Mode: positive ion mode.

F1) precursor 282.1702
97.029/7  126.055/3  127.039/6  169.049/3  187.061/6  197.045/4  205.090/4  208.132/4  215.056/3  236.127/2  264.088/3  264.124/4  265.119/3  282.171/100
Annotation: The ion is C15H24NO4+. Retention 0.7 min.
Annotated peaks: 282.171 precursor | 127.039 C6H7O3+ | 126.055 C6H8NO2+ | 97.029 C5H5O2+

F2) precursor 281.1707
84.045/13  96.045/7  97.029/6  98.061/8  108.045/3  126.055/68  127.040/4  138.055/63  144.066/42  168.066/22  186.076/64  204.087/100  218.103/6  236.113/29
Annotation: Ion C11H25N2O6+, likely [M+NH4]+ of C11H21NO6; structure open. Class: Organooxygen compounds. Retention 0.8 min.
Ranked candidates for C11H21NO6 [M+NH4]+: CC(=O)NC1C(OC(C)C)OC(CO)C(O)C1O (41%) | CCCOC1OC(CO)C(O)C(O)C1NC(C)=O (26%) | something else (33%)
Annotated peaks: 236.113 C9H18NO6+ (loss of C2H7N) | 218.103 C9H16NO5+ (loss of C2H9NO) | 204.087 C8H14NO5+ (loss of C3H11NO) | 186.076 C8H12NO4+ (loss of C3H13NO2) | 168.066 C8H10NO3+ | 144.066 C6H10NO3+ | 138.055 C7H8NO2+ | 127.040 C6H7O3+ | 126.055 C6H8NO2+ | 98.061 C5H8NO+ | 97.029 C5H5O2+ | 96.045 C5H6NO+ | 84.045 C4H6NO+

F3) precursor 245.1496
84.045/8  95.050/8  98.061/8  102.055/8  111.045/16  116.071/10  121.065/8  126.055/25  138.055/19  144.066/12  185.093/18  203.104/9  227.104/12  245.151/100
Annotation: The ion is C11H21N2O4+. Retention 0.9 min.
Annotated peaks: 245.151 precursor | 203.104 C8H15N2O4+ (loss of C3H6) | 185.093 C8H13N2O3+ (loss of C3H8O) | 144.066 C6H10NO3+ | 126.055 C6H8NO2+ | 121.065 C8H9O+ | 116.071 C5H10NO2+ | 111.045 C6H7O2+ | 102.055 C4H8NO2+ | 98.061 C5H8NO+ | 95.050 C6H7O+ | 84.045 C4H6NO+

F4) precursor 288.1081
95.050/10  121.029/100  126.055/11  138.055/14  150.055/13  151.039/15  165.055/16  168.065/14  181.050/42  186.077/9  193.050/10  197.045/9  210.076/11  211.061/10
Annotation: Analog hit: N-acetylneuraminate | CC(=O)NC1C(O)CC(O)(C(=O)O)OC1C(O)C(O)CO | [M+H-2H2O]+ | delta +14.0157 | +CH2. 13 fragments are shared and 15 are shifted. That gives C12H18NO7+. The scaffold is a hypothesis. Retention 1.0 min.
Annotated peaks: 211.061 C10H11O5+ (loss of C2H7NO2) | 210.076 C10H12NO4+ (loss of C2H6O3) | 197.045 C9H9O5+ (loss of C3H9NO2) | 193.050 C10H9O4+ (loss of C2H9NO3) | 186.077 C8H12NO4+ | 181.050 C9H9O4+ | 168.065 C8H10NO3+ | 165.055 C9H9O3+ | 151.039 C8H7O3+ | 150.055 C8H8NO2+ | 138.055 C7H8NO2+ | 126.055 C6H8NO2+ | 121.029 C7H5O2+ | 95.050 C6H7O+

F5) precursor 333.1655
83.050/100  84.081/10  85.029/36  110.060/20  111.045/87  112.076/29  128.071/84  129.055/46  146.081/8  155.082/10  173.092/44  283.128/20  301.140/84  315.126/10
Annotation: Ion C14H25N2O7+, likely [M+H]+ of C14H24N2O7; structure open. Retention 1.2 min.
Annotated peaks: 301.140 C13H21N2O6+ (loss of CH4O) | 173.092 C7H13N2O3+ | 155.082 C7H11N2O2+ | 146.081 C6H12NO3+ | 129.055 C6H9O3+ | 128.071 C6H10NO2+ | 112.076 C6H10NO+ | 111.045 C6H7O2+ | 110.060 C6H8NO+ | 85.029 C4H5O2+ | 84.081 C5H10N+ | 83.050 C5H7O+

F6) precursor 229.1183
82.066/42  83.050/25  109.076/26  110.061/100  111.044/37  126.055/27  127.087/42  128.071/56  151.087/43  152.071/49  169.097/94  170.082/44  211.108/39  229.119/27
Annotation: The ion is C10H17N2O4+. Retention 1.4 min.
Annotated peaks: 229.119 precursor | 211.108 C10H15N2O3+ (loss of H2O) | 170.082 C8H12NO3+ (loss of C2H5NO) | 169.097 C8H13N2O2+ (loss of C2H4O2) | 152.071 C8H10NO2+ (loss of C2H7NO2) | 151.087 C8H11N2O+ (loss of C2H6O3) | 128.071 C6H10NO2+ | 127.087 C6H11N2O+ | 126.055 C6H8NO2+ | 111.044 C6H7O2+ | 110.061 C6H8NO+ | 109.076 C6H9N2+ | 83.050 C5H7O+ | 82.066 C5H8N+

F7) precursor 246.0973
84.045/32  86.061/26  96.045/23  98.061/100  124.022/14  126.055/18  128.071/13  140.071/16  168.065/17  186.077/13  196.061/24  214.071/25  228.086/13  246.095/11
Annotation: The ion is C10H16NO6+. Retention 1.8 min.
Annotated peaks: 196.061 C9H10NO4+ (loss of CH6O2) | 186.077 C8H12NO4+ (loss of C2H4O2) | 168.065 C8H10NO3+ (loss of C2H6O3) | 140.071 C7H10NO2+ | 128.071 C6H10NO2+ | 126.055 C6H8NO2+ | 98.061 C5H8NO+ | 96.045 C5H6NO+ | 86.061 C4H8NO+ | 84.045 C4H6NO+

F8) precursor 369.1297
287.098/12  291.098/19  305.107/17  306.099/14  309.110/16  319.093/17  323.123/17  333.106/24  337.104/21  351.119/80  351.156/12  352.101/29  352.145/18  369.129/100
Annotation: The ion is C16H21N2O8+. Retention 1.9 min.
Annotated peaks: 369.129 precursor | 351.119 C16H19N2O7+ (loss of H2O) | 337.104 C15H17N2O7+ (loss of CH4O) | 319.093 C15H15N2O6+ (loss of CH6O2) | 309.110 C14H17N2O6+ (loss of C2H4O2) | 306.099 C15H16NO6+ (loss of CH5NO2) | 291.098 C14H15N2O5+ (loss of C2H6O3)

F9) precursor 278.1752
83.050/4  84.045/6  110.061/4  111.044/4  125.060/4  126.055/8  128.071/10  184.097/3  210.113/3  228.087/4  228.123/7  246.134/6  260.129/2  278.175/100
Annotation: The ion is C16H24NO3+. Retention 2.3 min.
Annotated peaks: 278.175 precursor | 210.113 C11H16NO3+ (loss of C5H8) | 184.097 C9H14NO3+ (loss of C7H10) | 128.071 C6H10NO2+ | 126.055 C6H8NO2+ | 125.060 C7H9O2+ | 111.044 C6H7O2+ | 110.061 C6H8NO+ | 84.045 C4H6NO+ | 83.050 C5H7O+

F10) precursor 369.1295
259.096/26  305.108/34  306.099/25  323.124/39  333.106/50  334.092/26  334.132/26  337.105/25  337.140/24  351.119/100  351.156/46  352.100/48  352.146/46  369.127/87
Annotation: The ion is C16H21N2O8+. Retention 2.3 min.
Annotated peaks: 369.127 precursor | 351.119 C16H19N2O7+ (loss of H2O) | 337.105 C15H17N2O7+ (loss of CH4O) | 323.124 C15H19N2O6+ (loss of CH2O2) | 306.099 C15H16NO6+ (loss of CH5NO2)

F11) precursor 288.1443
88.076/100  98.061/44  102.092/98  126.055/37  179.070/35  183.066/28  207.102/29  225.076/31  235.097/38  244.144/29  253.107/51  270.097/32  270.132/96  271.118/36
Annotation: The ion is C13H22NO6+. Retention 2.5 min.
Annotated peaks: 271.118 C13H19O6+ (loss of NH3) | 253.107 C13H17O5+ (loss of H2O + NH3) | 235.097 C13H15O4+ (loss of 2 H2O + NH3) | 225.076 C11H13O5+ (loss of C2H9NO) | 207.102 C12H15O3+ (loss of CH7NO3) | 183.066 C9H11O4+ | 126.055 C6H8NO2+ | 102.092 C5H12NO+ | 98.061 C5H8NO+ | 88.076 C4H10NO+

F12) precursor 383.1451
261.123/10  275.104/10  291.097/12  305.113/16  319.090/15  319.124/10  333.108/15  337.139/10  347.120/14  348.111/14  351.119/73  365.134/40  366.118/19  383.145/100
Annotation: Ion C17H23N2O8+, likely [M+H]+ of C17H22N2O8; structure open. Retention 2.9 min.
Annotated peaks: 383.145 precursor | 351.119 C16H19N2O7+ (loss of CH4O) | 333.108 C16H17N2O6+ (loss of CH6O2) | 305.113 C12H19NO8+• | 291.097 C11H17NO8+• | 275.104 C14H15N2O4+ | 261.123 C14H17N2O3+

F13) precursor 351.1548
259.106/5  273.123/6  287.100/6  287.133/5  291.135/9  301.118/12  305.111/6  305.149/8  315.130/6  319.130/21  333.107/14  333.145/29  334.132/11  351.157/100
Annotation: The ion is C17H23N2O6+. Retention 3.2 min.
Annotated peaks: 351.157 precursor | 333.145 C17H21N2O5+ (loss of H2O) | 319.130 C16H19N2O5+ (loss of CH4O) | 301.118 C16H17N2O4+ (loss of CH6O2) | 291.135 C15H19N2O4+ (loss of C2H4O2) | 259.106 C11H17NO6+•

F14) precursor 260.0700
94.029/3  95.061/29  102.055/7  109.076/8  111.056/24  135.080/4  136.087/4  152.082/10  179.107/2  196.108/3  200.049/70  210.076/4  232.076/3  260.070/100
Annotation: Ion C9H14N3O4S+, likely [M+H]+ of C9H13N3O4S; structure open. Class: Carboxylic acids and derivatives. Retention 3.4 min.
Annotated peaks: 260.070 precursor | 232.076 C8H14N3O3S+ (loss of CO) | 200.049 C7H10N3O2S+ (loss of C2H4O2) | 196.108 C9H14N3O2+ (loss of O2S) | 152.082 C7H10N3O+ | 136.087 C7H10N3+ | 111.056 C5H7N2O+ | 109.076 C6H9N2+ | 102.055 C4H8NO2+ | 95.061 C5H7N2+ | 94.029 C5H4NO+

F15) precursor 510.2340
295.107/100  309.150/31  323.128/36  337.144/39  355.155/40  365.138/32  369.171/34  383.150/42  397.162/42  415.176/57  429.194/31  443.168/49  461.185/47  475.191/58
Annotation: The ion is C25H36NO10+. Retention 7.6 min.
Annotated peaks: 415.176 C23H27O7+ (loss of C2H9NO3) | 383.150 C22H23O6+ | 369.171 C22H25O5+ | 295.107 C14H17NO6+•

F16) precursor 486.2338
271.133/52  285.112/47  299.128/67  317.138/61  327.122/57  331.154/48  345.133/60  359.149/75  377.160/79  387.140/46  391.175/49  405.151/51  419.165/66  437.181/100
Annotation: Ion C23H36NO10+, likely [M+NH4]+ of C23H32O10; structure open. Retention 8.9 min.
Annotated peaks: 437.181 C22H29O9+ (loss of CH7NO) | 391.175 C21H27O7+ (loss of C2H9NO3) | 377.160 C20H25O7+ | 359.149 C20H23O6+

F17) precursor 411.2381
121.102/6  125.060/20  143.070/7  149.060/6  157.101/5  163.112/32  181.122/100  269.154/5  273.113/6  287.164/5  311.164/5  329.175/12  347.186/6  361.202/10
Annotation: Ion C22H35O7+, likely [M+H]+ of C22H34O7; structure open. Retention 9.2 min.
Annotated peaks: 361.202 C21H29O5+ (loss of CH6O2) | 347.186 C20H27O5+ (loss of C2H8O2) | 311.164 C20H23O3+ | 181.122 C11H17O2+ | 163.112 C11H15O+ | 157.101 C12H13+ | 149.060 C9H9O2+ | 143.070 C7H11O3+ | 125.060 C7H9O2+ | 121.102 C9H13+

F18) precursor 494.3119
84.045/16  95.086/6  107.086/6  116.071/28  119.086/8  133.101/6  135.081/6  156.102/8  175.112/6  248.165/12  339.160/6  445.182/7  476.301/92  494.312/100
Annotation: The ion is C27H44NO7+. Retention 9.3 min.
Annotated peaks: 494.312 precursor | 476.301 C27H42NO6+ (loss of H2O) | 248.165 C15H22NO2+ | 175.112 C12H15O+ | 156.102 C8H14NO2+ | 135.081 C9H11O+ | 133.101 C10H13+ | 119.086 C9H11+ | 116.071 C5H10NO2+ | 107.086 C8H11+ | 95.086 C7H11+ | 84.045 C4H6NO+

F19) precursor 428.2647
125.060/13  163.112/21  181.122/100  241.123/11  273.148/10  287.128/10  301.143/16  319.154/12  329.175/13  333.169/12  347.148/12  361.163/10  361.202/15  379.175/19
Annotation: Ion C22H38NO7+, likely [M+NH4]+ of C22H34O7; structure open. Retention 9.3 min.
Annotated peaks: 361.202 C21H29O5+ (loss of CH9NO2) | 329.175 C20H25O4+ (loss of C2H13NO3) | 181.122 C11H17O2+ | 163.112 C11H15O+ | 125.060 C7H9O2+

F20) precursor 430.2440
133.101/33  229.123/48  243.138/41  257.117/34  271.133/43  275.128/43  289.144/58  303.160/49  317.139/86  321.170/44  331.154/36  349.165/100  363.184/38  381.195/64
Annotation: Ion C21H36NO8+, likely [M+NH4]+ of C21H32O8; structure open. Retention 9.6 min.
Annotated peaks: 349.165 C19H25O6+ (loss of C2H11NO2) | 321.170 C18H25O5+ | 317.139 C18H21O5+ | 303.160 C18H23O4+ | 229.123 C15H17O2+ | 133.101 C10H13+

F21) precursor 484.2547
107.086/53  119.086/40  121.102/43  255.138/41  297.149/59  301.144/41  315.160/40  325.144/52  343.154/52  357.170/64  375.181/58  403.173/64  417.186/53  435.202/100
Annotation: Ion C24H38NO9+, likely [M+NH4]+ of C24H34O9; structure open. Retention 9.7 min.
Annotated peaks: 435.202 C23H31O8+ (loss of CH7NO) | 375.181 C21H27O6+ | 357.170 C21H25O5+ | 255.138 C17H19O2+ | 121.102 C9H13+ | 119.086 C9H11+ | 107.086 C8H11+

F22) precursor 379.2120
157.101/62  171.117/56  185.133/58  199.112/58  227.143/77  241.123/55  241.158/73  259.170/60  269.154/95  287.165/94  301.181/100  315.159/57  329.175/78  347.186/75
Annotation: The ion is C21H31O6+. Retention 9.8 min.
Annotated peaks: 347.186 C20H27O5+ (loss of CH4O) | 329.175 C20H25O4+ (loss of CH6O2) | 315.159 C19H23O4+ (loss of C2H8O2) | 301.181 C19H25O3+ (loss of C2H6O3) | 287.165 C18H23O3+ (loss of C3H8O3) | 269.154 C18H21O2+ | 259.170 C17H23O2+ | 227.143 C16H19O+ | 199.112 C14H15O+ | 185.133 C14H17+ | 171.117 C13H15+ | 157.101 C12H13+

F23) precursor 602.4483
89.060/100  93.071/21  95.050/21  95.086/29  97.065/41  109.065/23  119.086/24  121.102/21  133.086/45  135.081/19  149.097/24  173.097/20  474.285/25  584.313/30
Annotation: Ion C29H64NO11+, likely [M+NH4]+ of C29H60O11; structure open. Retention 10.0 min.
Ranked candidates for C29H60O11 [M+NH4]+: CCCCCCCCCOCCOCCOCCOCCOCCOCCOCCOCCOCCOCCO (26%) | something else (74%)
Annotated peaks: 173.097 C12H13O+ | 149.097 C10H13O+ | 135.081 C9H11O+ | 133.086 C6H13O3+ | 121.102 C9H13+ | 119.086 C9H11+ | 109.065 C7H9O+ | 97.065 C6H9O+ | 95.086 C7H11+ | 95.050 C6H7O+ | 93.071 C7H9+ | 89.060 C4H9O2+

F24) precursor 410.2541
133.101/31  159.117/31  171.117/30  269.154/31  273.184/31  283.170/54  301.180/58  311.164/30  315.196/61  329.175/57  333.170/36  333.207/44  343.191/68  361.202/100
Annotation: Ion C22H36NO6+, likely [M+NH4]+ of C22H32O6; structure open. Retention 10.1 min.
Annotated peaks: 361.202 C21H29O5+ (loss of CH7NO) | 343.191 C21H27O4+ (loss of CH9NO2) | 333.207 C20H29O4+ (loss of C2H7NO2) | 333.170 C19H25O5+ (loss of C3H11NO) | 329.175 C20H25O4+ (loss of C2H11NO2) | 315.196 C20H27O3+ (loss of C2H9NO3) | 301.180 C19H25O3+ | 283.170 C19H23O2+ | 171.117 C13H15+ | 159.117 C12H15+ | 133.101 C10H13+

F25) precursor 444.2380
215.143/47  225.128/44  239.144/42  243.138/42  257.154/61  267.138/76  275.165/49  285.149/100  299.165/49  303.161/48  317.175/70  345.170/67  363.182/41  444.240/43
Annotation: The ion is C25H34NO6+. Retention 10.4 min.
Annotated peaks: 444.240 precursor | 363.182 C20H27O6+ (loss of C5H7N) | 345.170 C20H25O5+ (loss of C5H9NO) | 317.175 C19H25O4+ | 303.161 C18H23O4+ | 299.165 C19H23O3+ | 285.149 C18H21O3+ | 275.165 C17H23O3+ | 267.138 C18H19O2+ | 257.154 C17H21O2+ | 243.138 C16H19O2+ | 239.144 C17H19O+ | 225.128 C16H17O+ | 215.143 C15H19O+

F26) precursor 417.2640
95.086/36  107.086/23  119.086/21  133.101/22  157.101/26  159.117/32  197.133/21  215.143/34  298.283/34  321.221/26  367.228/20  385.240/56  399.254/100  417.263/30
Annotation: The ion is C25H37O5+. Retention 10.5 min.
Annotated peaks: 417.263 precursor | 399.254 C25H35O4+ (loss of H2O) | 385.240 C24H33O4+ (loss of CH4O) | 367.228 C24H31O3+ (loss of CH6O2) | 215.143 C15H19O+ | 197.133 C15H17+ | 159.117 C12H15+ | 157.101 C12H13+ | 133.101 C10H13+ | 119.086 C9H11+ | 107.086 C8H11+ | 95.086 C7H11+

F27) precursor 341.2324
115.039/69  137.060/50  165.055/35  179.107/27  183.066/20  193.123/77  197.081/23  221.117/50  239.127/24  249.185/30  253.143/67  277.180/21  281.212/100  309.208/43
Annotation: Ion C19H33O5+, likely [M+H]+ of C19H32O5; structure open. Retention 10.6 min.
Annotated peaks: 309.208 C18H29O4+ (loss of CH4O) | 281.212 C17H29O3+ (loss of C2H4O2) | 277.180 C17H25O3+ (loss of C2H8O2) | 249.185 C16H25O2+ (loss of C3H8O3) | 197.081 C10H13O4+ | 193.123 C12H17O2+ | 183.066 C9H11O4+ | 179.107 C11H15O2+ | 165.055 C9H9O3+ | 137.060 C8H9O2+ | 115.039 C5H7O3+

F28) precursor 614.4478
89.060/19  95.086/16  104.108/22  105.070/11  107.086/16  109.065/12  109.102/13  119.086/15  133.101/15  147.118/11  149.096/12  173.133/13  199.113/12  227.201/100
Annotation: The ion is C30H64NO11+. Retention 10.6 min.
Annotated peaks: 227.201 C14H27O2+ | 199.113 C14H15O+ | 173.133 C13H17+ | 149.096 C10H13O+ | 147.118 C11H15+ | 133.101 C10H13+ | 119.086 C9H11+ | 109.102 C8H13+ | 109.065 C7H9O+ | 107.086 C8H11+ | 105.070 C8H9+ | 95.086 C7H11+ | 89.060 C4H9O2+

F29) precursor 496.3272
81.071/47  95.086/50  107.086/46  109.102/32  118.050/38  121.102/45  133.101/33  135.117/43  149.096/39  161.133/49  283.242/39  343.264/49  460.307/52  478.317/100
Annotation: The ion is C27H46NO7+. Retention 10.8 min.
Annotated peaks: 478.317 C27H44NO6+ (loss of H2O) | 460.307 C27H42NO5+ (loss of 2 H2O) | 343.264 C23H35O2+ | 283.242 C21H31+ | 161.133 C12H17+ | 149.096 C10H13O+ | 135.117 C10H15+ | 133.101 C10H13+ | 121.102 C9H13+ | 118.050 C4H8NO3+ | 109.102 C8H13+ | 107.086 C8H11+ | 95.086 C7H11+ | 81.071 C6H9+

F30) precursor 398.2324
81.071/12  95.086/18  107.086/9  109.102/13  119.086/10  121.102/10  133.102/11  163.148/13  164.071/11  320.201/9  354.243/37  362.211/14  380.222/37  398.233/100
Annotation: The ion is C24H32NO4+. Retention 10.8 min.
Annotated peaks: 398.233 precursor | 380.222 C24H30NO3+ (loss of H2O) | 354.243 C23H32NO2+ (loss of CO2) | 320.201 C22H26NO+ (loss of C2H6O3) | 164.071 C9H10NO2+ | 163.148 C12H19+ | 133.102 C10H13+ | 121.102 C9H13+ | 119.086 C9H11+ | 109.102 C8H13+ | 107.086 C8H11+ | 95.086 C7H11+ | 81.071 C6H9+

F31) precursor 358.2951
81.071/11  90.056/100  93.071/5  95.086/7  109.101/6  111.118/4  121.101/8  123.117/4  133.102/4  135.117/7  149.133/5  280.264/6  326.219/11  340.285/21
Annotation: The ion is C20H40NO4+. Class: Carboxylic acids and derivatives. Retention 10.9 min.
Annotated peaks: 340.285 C20H38NO3+ (loss of H2O) | 280.264 C18H34NO+ (loss of C2H6O3) | 149.133 C11H17+ | 135.117 C10H15+ | 133.102 C10H13+ | 121.101 C9H13+ | 109.101 C8H13+ | 95.086 C7H11+ | 93.071 C7H9+ | 90.056 C3H8NO2+ | 81.071 C6H9+

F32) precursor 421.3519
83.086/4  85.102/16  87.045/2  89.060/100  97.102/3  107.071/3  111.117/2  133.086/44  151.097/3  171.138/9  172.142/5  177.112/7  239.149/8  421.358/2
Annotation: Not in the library, but it fragments like Laureth-5 (CCCCCCCCCCCCOCCOCCOCCOCCOCCO) offset by +14.0157 = +CH2. 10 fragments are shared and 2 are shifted. So [M+H]+ of C23H48O6. Treat the relationship as a lead only. Retention 11.1 min.
Annotated peaks: 421.358 precursor | 151.097 C6H15O4+ | 111.117 C8H15+ | 97.102 C7H13+ | 87.045 C4H7O2+ | 85.102 C6H13+ | 83.086 C6H11+

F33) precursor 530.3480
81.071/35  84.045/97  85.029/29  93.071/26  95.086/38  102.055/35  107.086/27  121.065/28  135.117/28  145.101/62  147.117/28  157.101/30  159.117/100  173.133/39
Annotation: The ion is C31H48NO6+. Retention 11.2 min.
Annotated peaks: 173.133 C13H17+ | 159.117 C12H15+ | 157.101 C12H13+ | 147.117 C11H15+ | 145.101 C11H13+ | 135.117 C10H15+ | 121.065 C8H9O+ | 107.086 C8H11+ | 102.055 C4H8NO2+ | 95.086 C7H11+ | 93.071 C7H9+ | 85.029 C4H5O2+ | 84.045 C4H6NO+ | 81.071 C6H9+

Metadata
Source given for the study: environmental samples
Instrument: Q Exactive
Preparation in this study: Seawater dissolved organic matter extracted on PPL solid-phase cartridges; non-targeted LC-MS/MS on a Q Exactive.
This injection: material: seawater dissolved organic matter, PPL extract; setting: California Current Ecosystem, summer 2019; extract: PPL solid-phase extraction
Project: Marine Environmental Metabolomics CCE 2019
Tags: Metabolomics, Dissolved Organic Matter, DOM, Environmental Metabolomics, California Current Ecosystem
